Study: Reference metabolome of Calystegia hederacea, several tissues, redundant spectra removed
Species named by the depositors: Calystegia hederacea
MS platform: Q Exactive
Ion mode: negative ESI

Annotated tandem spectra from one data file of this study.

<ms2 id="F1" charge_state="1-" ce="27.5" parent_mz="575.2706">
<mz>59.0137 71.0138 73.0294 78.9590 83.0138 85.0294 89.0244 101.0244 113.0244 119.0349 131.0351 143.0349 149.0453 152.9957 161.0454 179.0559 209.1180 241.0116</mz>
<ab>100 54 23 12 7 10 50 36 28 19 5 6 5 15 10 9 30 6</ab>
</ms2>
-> Fragment formulas: 209.1180 C12H17O3-, 113.0244 C5H5O3-, 101.0244 C4H5O3-, 89.0244 C3H5O3-, 71.0138 C3H3O2-, 59.0137 C2H3O2-. Likely formula C27H44O13 ([M-H]-, ion C27H43O13-).

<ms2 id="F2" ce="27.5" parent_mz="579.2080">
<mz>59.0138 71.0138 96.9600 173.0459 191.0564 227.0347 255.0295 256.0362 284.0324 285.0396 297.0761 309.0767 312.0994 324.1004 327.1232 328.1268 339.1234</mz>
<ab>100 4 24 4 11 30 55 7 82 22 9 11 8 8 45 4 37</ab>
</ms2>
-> Unassigned.

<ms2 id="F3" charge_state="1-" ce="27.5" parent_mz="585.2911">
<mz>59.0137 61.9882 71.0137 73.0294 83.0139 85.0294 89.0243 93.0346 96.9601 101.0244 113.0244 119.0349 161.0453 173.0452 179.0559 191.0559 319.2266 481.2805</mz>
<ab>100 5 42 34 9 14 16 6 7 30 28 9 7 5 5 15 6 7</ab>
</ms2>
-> Assigned ions: 71.0137 C3H3O2-, 59.0137 C2H3O2-. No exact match. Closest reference: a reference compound, C=C1C(OC2OC(CO)C(O)C(O)C2O)CC2C(C)(C)C(O)CCC2(C)C1CCC(C)=CCOC(=O)CC(=O)O ([M-H]- 569.2967), shifted by +15.9949 (+O). Ion C29H45O12-, neutral C29H46O12. Most simply an extra oxygen (hydroxylated or oxidized form), position undetermined. The formula is firmer than the structure.

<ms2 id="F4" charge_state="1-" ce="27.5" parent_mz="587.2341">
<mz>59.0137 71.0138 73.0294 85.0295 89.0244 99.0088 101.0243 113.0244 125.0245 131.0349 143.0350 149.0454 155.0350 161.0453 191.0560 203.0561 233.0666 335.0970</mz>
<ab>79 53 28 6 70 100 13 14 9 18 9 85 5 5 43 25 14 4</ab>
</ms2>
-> Assigned ions: 191.0560 C7H11O6-, 149.0454 C5H9O5-, 99.0088 C4H3O3-, 89.0244 C3H5O3-, 71.0138 C3H3O2-, 59.0137 C2H3O2-. The ion is C27H39O14-.

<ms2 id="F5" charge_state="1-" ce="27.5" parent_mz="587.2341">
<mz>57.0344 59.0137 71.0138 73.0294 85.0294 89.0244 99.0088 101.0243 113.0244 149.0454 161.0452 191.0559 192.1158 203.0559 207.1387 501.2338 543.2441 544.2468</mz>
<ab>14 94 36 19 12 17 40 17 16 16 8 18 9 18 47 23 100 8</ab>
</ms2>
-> Assigned ions: 543.2441 C26H39O12-, 59.0137 C2H3O2-. The ion is C27H39O14-.

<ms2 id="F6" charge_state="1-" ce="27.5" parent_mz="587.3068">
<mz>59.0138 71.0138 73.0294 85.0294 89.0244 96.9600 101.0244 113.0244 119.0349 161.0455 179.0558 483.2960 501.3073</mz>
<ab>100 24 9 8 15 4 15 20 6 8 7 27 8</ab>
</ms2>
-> Assigned ions: 483.2960 C26H43O8-, 113.0244 C5H5O3-, 71.0138 C3H3O2-, 59.0138 C2H3O2-. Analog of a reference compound (C=C1C(OC2OC(CO)C(O)C(O)C2O)CC2C(C)(C)C(O)CCC2(C)C1CCC(C)=CCOC(=O)CC(=O)O); mass difference +18.0106, +H2O. That gives C29H47O12-. Most simply water added: a hydrated form, or a less dehydrated ion of the same compound, position undetermined. The formula is firmer than the structure.

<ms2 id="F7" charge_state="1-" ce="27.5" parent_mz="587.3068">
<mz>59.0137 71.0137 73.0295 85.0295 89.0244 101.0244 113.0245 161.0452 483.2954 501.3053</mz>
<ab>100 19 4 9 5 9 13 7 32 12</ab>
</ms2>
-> Peaks explained: 113.0245 C5H5O3-, 71.0137 C3H3O2-, 59.0137 C2H3O2-. Likely formula C29H48O12 ([M-H]-, ion C29H47O12-). Class: Prenol lipids.

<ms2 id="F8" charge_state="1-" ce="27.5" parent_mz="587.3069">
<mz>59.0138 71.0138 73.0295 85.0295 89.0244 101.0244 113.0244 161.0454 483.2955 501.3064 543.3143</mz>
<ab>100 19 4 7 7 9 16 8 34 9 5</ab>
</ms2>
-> Assigned ions: 161.0454 C6H9O5-, 113.0244 C5H5O3-, 101.0244 C4H5O3-, 85.0295 C4H5O2-, 71.0138 C3H3O2-, 59.0138 C2H3O2-. Likely formula C29H48O12 ([M-H]-, ion C29H47O12-). Class: Prenol lipids.

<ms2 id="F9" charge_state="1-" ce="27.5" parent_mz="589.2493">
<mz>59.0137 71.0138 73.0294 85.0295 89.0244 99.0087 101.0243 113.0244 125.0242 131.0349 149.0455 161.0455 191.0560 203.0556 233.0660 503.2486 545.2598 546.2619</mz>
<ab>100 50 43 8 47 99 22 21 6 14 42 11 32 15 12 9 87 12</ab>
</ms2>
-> Fragments: 99.0087 C4H3O3-, 71.0138 C3H3O2-, 59.0137 C2H3O2-. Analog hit: Salvionoside B | CC1=CC(=O)CC(C)(C)C1C=CC(C)OC1OC(CO)C(O)C(O)C1OC1OCC(O)(CO)C1O | [M+HCOO]- | delta +42.0106 | +C2H2O. That gives C26H40O12 ([M+HCOO]-). The link is tentative.

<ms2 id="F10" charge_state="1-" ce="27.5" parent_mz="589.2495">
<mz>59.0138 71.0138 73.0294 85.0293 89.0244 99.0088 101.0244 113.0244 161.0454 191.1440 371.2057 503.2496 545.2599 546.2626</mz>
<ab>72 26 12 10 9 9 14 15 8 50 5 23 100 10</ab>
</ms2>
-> Fragment formulas: 545.2599 C26H41O12-, 503.2496 C24H39O11-, 191.1440 C13H19O-, 113.0244 C5H5O3-, 71.0138 C3H3O2-, 59.0138 C2H3O2-. Likely formula C27H42O14 ([M-H]-, ion C27H41O14-).

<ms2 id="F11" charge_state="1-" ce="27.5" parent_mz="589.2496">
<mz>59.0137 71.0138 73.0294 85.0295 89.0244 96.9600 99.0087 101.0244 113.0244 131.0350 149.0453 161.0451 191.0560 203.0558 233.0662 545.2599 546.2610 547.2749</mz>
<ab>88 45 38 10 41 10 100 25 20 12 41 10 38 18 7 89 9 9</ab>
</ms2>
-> Main product ions: 149.0453 C5H9O5-, 99.0087 C4H3O3-, 89.0244 C3H5O3-, 73.0294 C3H5O2-, 71.0138 C3H3O2-, 59.0137 C2H3O2-. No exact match. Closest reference: Salvionoside B, CC1=CC(=O)CC(C)(C)C1C=CC(C)OC1OC(CO)C(O)C(O)C1OC1OCC(O)(CO)C1O ([M+HCOO]- 547.2396), shifted by +42.0106 (+C2H2O). Likely C26H40O12, observed as [M+HCOO]-. Treat the relationship as a lead only.

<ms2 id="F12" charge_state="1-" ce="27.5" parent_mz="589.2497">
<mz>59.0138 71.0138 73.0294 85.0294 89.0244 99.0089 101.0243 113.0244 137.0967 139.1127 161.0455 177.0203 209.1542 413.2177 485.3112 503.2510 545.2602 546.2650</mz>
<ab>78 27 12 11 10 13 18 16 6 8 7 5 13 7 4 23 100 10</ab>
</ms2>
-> Likely formula C27H42O14 ([M-H]-, ion C27H41O14-).

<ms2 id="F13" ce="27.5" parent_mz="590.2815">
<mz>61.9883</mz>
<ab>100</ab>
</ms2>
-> Not annotated.

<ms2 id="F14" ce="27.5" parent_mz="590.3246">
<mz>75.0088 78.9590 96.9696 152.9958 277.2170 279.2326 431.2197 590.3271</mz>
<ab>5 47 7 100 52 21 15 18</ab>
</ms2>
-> Unknown.

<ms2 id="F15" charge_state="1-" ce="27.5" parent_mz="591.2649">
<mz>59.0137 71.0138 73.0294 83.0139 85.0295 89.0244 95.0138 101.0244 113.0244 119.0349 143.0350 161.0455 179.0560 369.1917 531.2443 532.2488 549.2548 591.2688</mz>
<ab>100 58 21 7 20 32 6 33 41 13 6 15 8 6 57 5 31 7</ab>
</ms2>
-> The ion is C27H43O14-.

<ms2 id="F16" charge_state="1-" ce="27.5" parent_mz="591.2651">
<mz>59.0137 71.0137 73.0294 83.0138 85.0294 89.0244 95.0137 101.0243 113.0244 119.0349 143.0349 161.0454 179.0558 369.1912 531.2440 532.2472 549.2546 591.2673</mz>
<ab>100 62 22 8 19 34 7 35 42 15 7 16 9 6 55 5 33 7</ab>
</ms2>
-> Peaks explained: 113.0244 C5H5O3-, 71.0137 C3H3O2-, 59.0137 C2H3O2-. The ion is C27H43O14-.

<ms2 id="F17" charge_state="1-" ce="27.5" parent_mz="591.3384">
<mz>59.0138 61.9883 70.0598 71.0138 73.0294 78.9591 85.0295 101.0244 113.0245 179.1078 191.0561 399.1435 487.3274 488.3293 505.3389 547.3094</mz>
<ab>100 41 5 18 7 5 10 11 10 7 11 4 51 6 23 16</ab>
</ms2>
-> Peaks explained: 505.3389 C26H49O9-, 487.3274 C26H47O8-, 59.0138 C2H3O2-. The ion is C29H51O12-.

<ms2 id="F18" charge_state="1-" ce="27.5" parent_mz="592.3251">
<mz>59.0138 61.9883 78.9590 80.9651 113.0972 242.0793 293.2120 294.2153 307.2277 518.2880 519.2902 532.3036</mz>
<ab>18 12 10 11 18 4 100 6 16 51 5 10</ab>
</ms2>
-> Peaks explained: 307.2277 C19H31O3-, 293.2120 C18H29O3-, 113.0972 C7H13O-, 78.9590 O3P-, 59.0138 C2H3O2-. The ion is C28H51NO10P-. Class: Glycerophospholipids.

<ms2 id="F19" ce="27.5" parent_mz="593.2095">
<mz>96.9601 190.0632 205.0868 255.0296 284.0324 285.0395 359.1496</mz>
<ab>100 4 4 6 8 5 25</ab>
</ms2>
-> No annotation.

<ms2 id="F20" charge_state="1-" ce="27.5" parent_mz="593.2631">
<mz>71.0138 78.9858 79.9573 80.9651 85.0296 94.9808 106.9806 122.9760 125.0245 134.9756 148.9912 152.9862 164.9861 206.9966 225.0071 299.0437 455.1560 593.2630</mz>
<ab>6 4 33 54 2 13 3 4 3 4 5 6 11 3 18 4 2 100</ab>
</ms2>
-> Fragments: 225.0071 C6H9O7S-, 164.9861 C4H5O5S-, 94.9808 CH3O3S-, 80.9651 HO3S-. Likely formula C27H46O12S ([M-H]-, ion C27H45O12S-).

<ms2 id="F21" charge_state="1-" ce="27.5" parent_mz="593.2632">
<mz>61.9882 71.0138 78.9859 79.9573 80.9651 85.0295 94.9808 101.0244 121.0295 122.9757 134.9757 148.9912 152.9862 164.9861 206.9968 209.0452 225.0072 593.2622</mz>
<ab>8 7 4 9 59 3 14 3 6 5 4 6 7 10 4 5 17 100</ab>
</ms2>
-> Fragment formulas: 225.0072 C6H9O7S-, 164.9861 C4H5O5S-, 152.9862 C3H5O5S-, 94.9808 CH3O3S-, 80.9651 HO3S-, 71.0138 C3H3O2-. The ion is C27H45O12S-.

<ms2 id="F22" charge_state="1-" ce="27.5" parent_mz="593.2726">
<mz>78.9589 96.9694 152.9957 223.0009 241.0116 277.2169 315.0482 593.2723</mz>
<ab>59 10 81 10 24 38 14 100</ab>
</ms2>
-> Peaks explained: 152.9957 C3H6O5P-, 78.9589 O3P-. [M-H]- of LPI 18:3, C27H47O12P (rule-based lipid annotation). The chain is known only by its carbons and double bonds.

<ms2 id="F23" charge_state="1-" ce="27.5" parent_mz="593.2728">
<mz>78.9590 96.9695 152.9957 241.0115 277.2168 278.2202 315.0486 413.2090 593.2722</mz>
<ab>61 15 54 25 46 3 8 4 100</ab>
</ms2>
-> Assigned ions: 152.9957 C3H6O5P-, 96.9695 H2O4P-, 78.9590 O3P-. Level 3: LPI 18:3 | C27H47O12P | [M-H]-.

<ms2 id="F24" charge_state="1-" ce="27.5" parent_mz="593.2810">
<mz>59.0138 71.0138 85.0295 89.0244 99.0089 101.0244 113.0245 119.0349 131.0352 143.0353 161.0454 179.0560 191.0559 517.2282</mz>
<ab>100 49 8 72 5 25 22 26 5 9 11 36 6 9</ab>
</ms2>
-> Peaks explained: 89.0244 C3H5O3-, 59.0138 C2H3O2-. The ion is C27H45O14-.

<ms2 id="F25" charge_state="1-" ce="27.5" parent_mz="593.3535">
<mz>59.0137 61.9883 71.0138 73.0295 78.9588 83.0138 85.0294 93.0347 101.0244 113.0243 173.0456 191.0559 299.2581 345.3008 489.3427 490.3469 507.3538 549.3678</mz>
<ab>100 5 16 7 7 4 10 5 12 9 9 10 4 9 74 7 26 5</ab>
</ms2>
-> Peaks explained: 507.3538 C26H51O9-, 191.0559 C7H11O6-, 101.0244 C4H5O3-, 85.0294 C4H5O2-, 71.0138 C3H3O2-, 59.0137 C2H3O2-. Likely formula C29H54O12 ([M-H]-, ion C29H53O12-).

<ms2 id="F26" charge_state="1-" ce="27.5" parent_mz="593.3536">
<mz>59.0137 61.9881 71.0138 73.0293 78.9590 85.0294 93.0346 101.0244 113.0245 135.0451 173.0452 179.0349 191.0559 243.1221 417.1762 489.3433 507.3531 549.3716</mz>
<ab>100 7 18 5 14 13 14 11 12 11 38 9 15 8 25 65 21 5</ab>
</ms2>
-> Peaks explained: 489.3433 C26H49O8-, 59.0137 C2H3O2-. Likely formula C29H54O12 ([M-H]-, ion C29H53O12-).

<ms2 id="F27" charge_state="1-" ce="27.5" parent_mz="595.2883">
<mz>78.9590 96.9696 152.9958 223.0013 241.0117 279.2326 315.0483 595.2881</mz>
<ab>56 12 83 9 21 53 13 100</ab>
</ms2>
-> Assigned ions: 241.0117 C6H10O8P-, 152.9958 C3H6O5P-, 78.9590 O3P-. Lipid: LPI 18:2 (C27H49O12P, [M-H]-). The chain is known only by its carbons and double bonds.

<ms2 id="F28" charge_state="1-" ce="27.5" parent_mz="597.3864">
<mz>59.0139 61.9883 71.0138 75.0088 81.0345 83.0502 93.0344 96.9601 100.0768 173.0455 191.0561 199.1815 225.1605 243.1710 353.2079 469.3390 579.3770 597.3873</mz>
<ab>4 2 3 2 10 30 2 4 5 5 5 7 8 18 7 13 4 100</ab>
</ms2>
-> Peaks explained: 225.1605 C12H21N2O2-, 83.0502 C5H7O-, 81.0345 C5H5O-. The ion is C30H53N4O8-. Class: Fatty Acyls.

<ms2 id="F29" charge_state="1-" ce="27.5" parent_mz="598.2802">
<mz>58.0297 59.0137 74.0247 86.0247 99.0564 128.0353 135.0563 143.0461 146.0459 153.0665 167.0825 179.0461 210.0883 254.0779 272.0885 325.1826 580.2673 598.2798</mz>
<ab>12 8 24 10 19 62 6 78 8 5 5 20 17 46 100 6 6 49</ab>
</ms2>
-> Assigned ions: 210.0883 C9H12N3O3-, 179.0461 C8H7N2O3-, 143.0461 C5H7N2O3-, 128.0353 C5H6NO3-, 99.0564 C4H7N2O-, 74.0247 C2H4NO2-. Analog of 14,15-LTC4 (LMFA03020031) (CCCCCC(O)C(C=CC=CC=CCC=CCCCC(=O)O)SCC(N=C(O)CCC(N)C(=O)O)C(O)=NCC(=O)O); mass difference -26.0157, -C2H2. Ion C28H44N3O9S-, neutral C28H45N3O9S. Most simply C2H2 fewer, position undetermined. Treat the relationship as a lead only.
